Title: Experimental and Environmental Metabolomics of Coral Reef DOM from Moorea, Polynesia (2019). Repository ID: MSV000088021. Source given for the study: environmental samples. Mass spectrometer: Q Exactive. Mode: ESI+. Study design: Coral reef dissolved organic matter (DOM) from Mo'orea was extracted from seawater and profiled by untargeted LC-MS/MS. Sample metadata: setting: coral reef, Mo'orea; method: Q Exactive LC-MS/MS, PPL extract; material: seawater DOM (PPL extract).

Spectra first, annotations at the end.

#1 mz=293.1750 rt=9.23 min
[81.0701,44.1] "C6H9+";[85.0650,39.0] "C5H9O+";[93.0701,56.0] "C7H9+";[95.0856,57.6] "C7H11+ (C10H14O4 lost)";[105.0701,41.6] "C8H9+ (C9H16O4 lost)";[107.0856,68.3] "C8H11+ (C9H14O4 lost)";[109.0650,68.3] "C7H9O+ (C10H16O3 lost)";[109.1013,59.6] "C8H13+ (C9H12O4 lost)";
[119.0857,64.3] "C9H11+ (C8H14O4 lost)";[121.1012,48.6] "C9H13+ (C8H12O4 lost)";[123.0806,89.0] "C8H11O+ (C9H14O3 lost)";[133.1013,50.2] "C10H13+ (C7H12O4 lost)";[135.0804,40.2] "C9H11O+ (C8H14O3 lost)";[145.1012,50.1] "C11H13+ (C6H12O4 lost)";[147.1170,41.7] "C11H15+ (C6H10O4 lost)";[149.0963,52.1] "C10H13O+ (C7H12O3 lost)";
[159.1171,57.7] "C12H15+ (C5H10O4 lost)";[163.1117,40.1] "C11H15O+ (C6H10O3 lost)";[173.0963,45.4] "C12H13O+ (C5H12O3 lost)";[173.1328,40.8] "C13H17+ (C4H8O4 lost)";[187.1482,38.8] "C14H19+ (C3H6O4 lost)";[215.1433,54.8] "C15H19O+ (C2H6O3 lost)";[233.1540,57.0] "C15H21O2+ (C2H4O2 lost)";[247.1691,43.8] "C16H23O2+ (CH2O2 lost)";
[261.1484,40.6] "C16H21O3+ (CH4O lost)";[275.1646,95.7] "C17H23O3+ (H2O lost)";[275.1992,73.0];[293.1750,100.0] "C17H25O4+ precursor"
#2 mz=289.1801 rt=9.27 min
[81.0701,21.9] "C6H9+";[95.0856,21.7] "C7H11+ (C11H14O3 lost)";[105.0699,16.1] "C8H9+ (C10H16O3 lost)";[107.0856,22.1] "C8H11+ (C10H14O3 lost)";[109.0649,21.8] "C7H9O+ (C11H16O2 lost)";[109.1013,21.6] "C8H13+ (C10H12O3 lost)";[119.0857,26.9] "C9H11+ (C9H14O3 lost)";[121.1015,17.7] "C9H13+ (C9H12O3 lost)";
[133.1014,20.6] "C10H13+ (C8H12O3 lost)";[135.0806,15.7] "C9H11O+ (C9H14O2 lost)";[145.1013,24.1] "C11H13+ (C7H12O3 lost)";[147.0805,15.6] "C10H11O+ (C8H14O2 lost)";[157.1011,16.9] "C12H13+ (C6H12O3 lost)";[159.1173,15.8] "C12H15+ (C6H10O3 lost)";[169.1010,20.3] "C13H13+ (C5H12O3 lost)";[171.1169,20.1] "C13H15+ (C5H10O3 lost)";
[173.0965,18.5] "C12H13O+ (C6H12O2 lost)";[173.1325,18.1] "C13H17+ (C5H8O3 lost)";[183.1168,16.8] "C14H15+ (C4H10O3 lost)";[185.1325,19.0] "C14H17+ (C4H8O3 lost)";[187.1117,20.9] "C13H15O+ (C5H10O2 lost)";[211.1487,17.7] "C16H19+ (C2H6O3 lost)";[229.1229,27.2] "C15H17O2+ (C3H8O lost)";[229.1585,24.6] "C16H21O+ (C2H4O2 lost)";
[243.1750,25.6] "C17H23O+ (CH2O2 lost)";[271.1339,22.9];[271.1697,59.4] "C18H23O2+ (H2O lost)";[289.1802,100.0] "C18H25O3+ precursor"
#3 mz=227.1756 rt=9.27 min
[83.0857,3.9];[100.1121,100.0] "C6H14N+ (C6H9NO2 lost)";[209.1651,33.0] "C12H21N2O+ (H2O lost)";[227.1757,51.6] "C12H23N2O2+ precursor"
#4 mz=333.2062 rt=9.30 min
[81.0701,37.7] "C6H9+";[93.0700,34.9] "C7H9+";[95.0491,27.4] "C6H7O+";[95.0856,47.0] "C7H11+";[105.0700,31.8] "C8H9+";[107.0857,46.9] "C8H11+";[109.0650,30.9] "C7H9O+";[109.1012,39.6] "C8H13+";
[119.0857,43.7] "C9H11+";[121.1013,34.0] "C9H13+";[123.0805,31.5] "C8H11O+";[133.1011,34.2] "C10H13+";[135.0806,27.7] "C9H11O+ (C11H18O3 lost)";[137.0963,25.4] "C9H13O+ (C11H16O3 lost)";[145.1012,43.3] "C11H13+ (C9H16O4 lost)";[157.1016,39.6] "C12H13+ (C8H16O4 lost)";
[159.1170,40.3] "C12H15+ (C8H14O4 lost)";[161.0963,29.2] "C11H13O+ (C9H16O3 lost)";[171.1170,29.8] "C13H15+ (C7H14O4 lost)";[173.1325,27.1] "C13H17+ (C7H12O4 lost)";[175.1118,28.4] "C12H15O+ (C8H14O3 lost)";[185.1325,27.8] "C14H17+ (C6H12O4 lost)";[260.1507,36.8];[287.2009,30.9] "C19H27O2+ (CH2O2 lost)";
[297.1852,31.7] "C20H25O2+ (2 H2O lost)";[315.1597,27.6];[315.1958,78.7] "C20H27O3+ (H2O lost)";[333.2058,100.0] "C20H29O4+ precursor"
#5 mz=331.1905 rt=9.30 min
[81.0701,19.2] "C6H9+";[93.0700,19.3] "C7H9+";[95.0855,28.4] "C7H11+";[105.0701,16.6] "C8H9+";[107.0856,22.2] "C8H11+";[109.0648,15.2] "C7H9O+";[109.1015,18.1] "C8H13+";[119.0856,21.5] "C9H11+";
[121.1013,20.0] "C9H13+";[133.1013,23.1] "C10H13+ (C10H14O4 lost)";[135.0808,14.6] "C9H11O+ (C11H16O3 lost)";[145.1014,18.2] "C11H13+ (C9H14O4 lost)";[157.1014,17.9] "C12H13+ (C8H14O4 lost)";[159.1171,18.0] "C12H15+ (C8H12O4 lost)";[161.0960,16.8] "C11H13O+ (C9H14O3 lost)";[171.1168,22.0] "C13H15+ (C7H12O4 lost)";
[183.1167,17.7] "C14H15+ (C6H12O4 lost)";[211.1133,15.7];[211.1487,14.1] "C16H19+ (C4H8O4 lost)";[253.1603,14.8];[267.1744,14.2] "C19H23O+ (CH2O2 + H2O lost)";[271.1696,25.0] "C18H23O2+ (C2H4O2 lost)";[285.1849,19.7] "C19H25O2+ (CH2O2 lost)";[295.1693,19.7] "C20H23O2+ (2 H2O lost)";
[299.1646,15.8] "C19H23O3+ (CH4O lost)";[313.1800,49.1] "C20H25O3+ (H2O lost)";[313.2170,15.3];[331.1901,100.0] "C20H27O4+ precursor"
#6 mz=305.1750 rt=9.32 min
[81.0701,30.5] "C6H9+";[93.0699,26.3] "C7H9+";[95.0856,31.5] "C7H11+";[101.0599,29.1] "C5H9O2+";[105.0699,25.0] "C8H9+";[107.0857,45.7] "C8H11+ (C10H14O4 lost)";[109.0650,29.1] "C7H9O+ (C11H16O3 lost)";[109.1012,33.2] "C8H13+ (C10H12O4 lost)";
[119.0857,32.8] "C9H11+ (C9H14O4 lost)";[121.1010,30.5] "C9H13+ (C9H12O4 lost)";[133.1009,27.9] "C10H13+ (C8H12O4 lost)";[135.0805,24.7] "C9H11O+ (C9H14O3 lost)";[145.1013,33.9] "C11H13+ (C7H12O4 lost)";[157.1013,30.6] "C12H13+ (C6H12O4 lost)";[159.1171,32.0] "C12H15+ (C6H10O4 lost)";[161.0962,26.6] "C11H13O+ (C7H12O3 lost)";
[163.0753,25.1] "C10H11O2+ (C8H14O2 lost)";[171.1174,31.5] "C13H15+ (C5H10O4 lost)";[185.1328,33.8] "C14H17+ (C4H8O4 lost)";[199.1483,24.5] "C15H19+ (C3H6O4 lost)";[227.1430,33.4] "C16H19O+ (C2H6O3 lost)";[241.1586,23.2] "C17H21O+ (CH2O2 + H2O lost)";[245.1540,37.5] "C16H21O2+ (C2H4O2 lost)";[259.1694,34.7] "C17H23O2+ (CH2O2 lost)";
[269.1902,27.9];[287.1646,72.0] "C18H23O3+ (H2O lost)";[287.2009,46.7];[305.1746,100.0] "C18H25O4+ precursor"
#7 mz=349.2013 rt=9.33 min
[81.0701,42.3] "C6H9+";[93.0700,48.6] "C7H9+";[95.0493,38.6] "C6H7O+";[95.0856,51.6] "C7H11+";[105.0700,42.6] "C8H9+";[107.0856,65.4] "C8H11+";[109.0649,60.8] "C7H9O+";[109.1013,56.2] "C8H13+";
[119.0857,55.1] "C9H11+";[121.1013,56.2] "C9H13+";[123.0806,40.1] "C8H11O+";[133.1012,39.3] "C10H13+";[145.1012,48.6] "C11H13+";[153.0550,45.8] "C8H9O3+ (C12H20O2 lost)";[157.1015,37.7] "C12H13+ (C8H16O5 lost)";[159.1170,41.5] "C12H15+ (C8H14O5 lost)";
[161.0962,37.3] "C11H13O+ (C9H16O4 lost)";[171.1172,34.5] "C13H15+ (C7H14O5 lost)";[173.0964,34.8] "C12H13O+ (C8H16O4 lost)";[175.1120,38.2] "C12H15O+ (C8H14O4 lost)";[271.1696,55.0] "C18H23O2+ (C2H6O3 lost)";[285.1853,39.8] "C19H25O2+ (CH2O2 + H2O lost)";[289.1802,40.6] "C18H25O3+ (C2H4O2 lost)";[313.1798,49.6] "C20H25O3+ (2 H2O lost)";
[317.1751,34.2] "C19H25O4+ (CH4O lost)";[331.1908,72.4] "C20H27O4+ (H2O lost)";[332.1939,48.1];[349.2013,100.0] "C20H29O5+ precursor"
#8 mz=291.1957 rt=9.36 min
[81.0702,35.4] "C6H9+";[95.0856,38.3] "C7H11+ (C11H16O3 lost)";[105.0701,34.1] "C8H9+ (C10H18O3 lost)";[107.0856,42.7] "C8H11+ (C10H16O3 lost)";[109.0648,33.6] "C7H9O+ (C11H18O2 lost)";[109.1014,35.6] "C8H13+ (C10H14O3 lost)";[119.0857,41.8] "C9H11+ (C9H16O3 lost)";[121.1013,37.7] "C9H13+ (C9H14O3 lost)";
[123.0804,29.2] "C8H11O+ (C10H16O2 lost)";[131.0858,31.8] "C10H11+ (C8H16O3 lost)";[133.1013,49.4] "C10H13+ (C8H14O3 lost)";[135.0807,33.6] "C9H11O+ (C9H16O2 lost)";[145.1012,37.4] "C11H13+ (C7H14O3 lost)";[147.1170,30.8] "C11H15+ (C7H12O3 lost)";[157.1015,41.9] "C12H13+ (C6H14O3 lost)";[159.1171,33.7] "C12H15+ (C6H12O3 lost)";
[171.1170,48.0] "C13H15+ (C5H12O3 lost)";[173.1328,55.6] "C13H17+ (C5H10O3 lost)";[175.1118,33.9] "C12H15O+ (C6H12O2 lost)";[185.1329,39.9] "C14H17+ (C4H10O3 lost)";[213.1280,34.8] "C15H17O+ (C3H10O2 lost)";[213.1641,30.6] "C16H21+ (C2H6O3 lost)";[217.1227,37.0] "C14H17O2+ (C4H10O lost)";[231.1384,42.1] "C15H19O2+ (C3H8O lost)";
[245.1535,29.2] "C16H21O2+ (C2H6O lost)";[273.1494,51.8];[273.1853,100.0] "C18H25O2+ (H2O lost)";[291.1957,99.9] "C18H27O3+ precursor"
#9 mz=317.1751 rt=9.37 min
[81.0701,35.8] "C6H9+";[93.0699,30.2] "C7H9+";[95.0856,37.6] "C7H11+";[105.0700,32.0] "C8H9+";[107.0855,40.2] "C8H11+";[109.0649,23.1] "C7H9O+";[109.1013,31.6] "C8H13+";[113.0598,29.8] "C6H9O2+";
[119.0857,52.2] "C9H11+ (C10H14O4 lost)";[121.1013,29.3] "C9H13+ (C10H12O4 lost)";[131.0858,28.3] "C10H11+ (C9H14O4 lost)";[133.1013,33.3] "C10H13+ (C9H12O4 lost)";[135.0805,52.7] "C9H11O+ (C10H14O3 lost)";[143.0856,24.6] "C11H11+ (C8H14O4 lost)";[145.1012,32.7] "C11H13+ (C8H12O4 lost)";[157.1011,31.6] "C12H13+ (C7H12O4 lost)";
[159.1171,31.2] "C12H15+ (C7H10O4 lost)";[169.1014,29.2] "C13H13+ (C6H12O4 lost)";[171.1169,32.0] "C13H15+ (C6H10O4 lost)";[183.1170,27.5] "C14H15+ (C5H10O4 lost)";[189.1278,22.9] "C13H17O+ (C6H8O3 lost)";[197.1329,23.7] "C15H17+ (C4H8O4 lost)";[239.1435,28.9] "C17H19O+ (C2H6O3 lost)";[257.1544,37.0] "C17H21O2+ (C2H4O2 lost)";
[271.1698,35.5] "C18H23O2+ (CH2O2 lost)";[299.1644,63.8] "C19H23O3+ (H2O lost)";[299.2016,57.7];[317.1740,100.0] "C19H25O4+ precursor"
#10 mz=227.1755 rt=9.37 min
[83.0857,4.2] "C6H11+ (C6H12N2O2 lost)";[100.1121,100.0] "C6H14N+ (C6H9NO2 lost)";[209.1651,33.1] "C12H21N2O+ (H2O lost)";[227.1757,51.9] "C12H23N2O2+ precursor"
#11 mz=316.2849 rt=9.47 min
[81.0702,89.5] "C6H9+";[83.0857,66.0] "C6H11+";[89.0597,28.1];[93.0700,35.4] "C7H9+";[95.0857,100.0] "C7H11+";[97.0649,26.9] "C6H9O+";[97.1013,62.3] "C7H13+";[105.0701,28.2] "C8H9+";
[107.0856,39.1] "C8H11+";[109.1014,75.9] "C8H13+";[119.0856,46.1] "C9H11+ (C9H27NO3 lost)";[121.1012,38.2] "C9H13+ (C9H25NO3 lost)";[123.1169,40.8] "C9H15+ (C9H23NO3 lost)";[133.1012,44.7] "C10H13+ (C8H25NO3 lost)";[135.1173,29.8] "C10H15+ (C8H23NO3 lost)";[137.0964,24.9] "C9H13O+ (C9H25NO2 lost)";
[147.1168,42.6] "C11H15+ (C7H23NO3 lost)";[153.0913,27.0] "C9H13O2+ (C9H25NO lost)";[161.1325,36.6] "C12H17+ (C6H21NO3 lost)";[175.0759,28.6];[222.0549,27.6];[223.0585,63.2];[245.2265,66.8] "C18H29+ (H9NO3 lost)";[263.2374,63.6] "C18H31O+ (2 H2O + NH3 lost)";
[280.2633,41.9] "C18H34NO+ (2 H2O lost)";[281.1758,31.6];[298.2790,27.6];[299.1666,37.8]
#12 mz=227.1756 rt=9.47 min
[83.0857,3.8];[100.1121,100.0] "C6H14N+ (C6H9NO2 lost)";[209.1652,33.7] "C12H21N2O+ (H2O lost)";[227.1757,50.6] "C12H23N2O2+ precursor"

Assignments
1 (293.1750): The ion is C17H25O4+. Estimated probability 1.00.
2 (289.1801): The ion is C18H25O3+. Estimated probability 0.99.
3 (227.1756): The ion is C12H23N2O2+.
4 (333.2062): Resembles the [M+H-2H2O]+ spectrum of a known compound (CC1CCC2(CO)C(C(=O)O)=CCCC2C1(C)CCC(CO)CCO, m/z 319.2268); the precursor differs by +O -H2. That gives C20H29O4+. The scaffold is a hypothesis.
5 (331.1905): The ion is C20H27O4+. Estimated probability 1.00.
6 (305.1750): The ion is C18H25O4+. Estimated probability 1.00.
7 (349.2013): The ion is C20H29O5+.
8 (291.1957): The ion is C18H27O3+.
9 (317.1751): The ion is C19H25O4+. Estimated probability 0.99.
10 (227.1755): The ion is C12H23N2O2+.
11 (316.2849): The ion is C18H38NO3+. Estimated probability 1.00.
12 (227.1756): The ion is C12H23N2O2+.
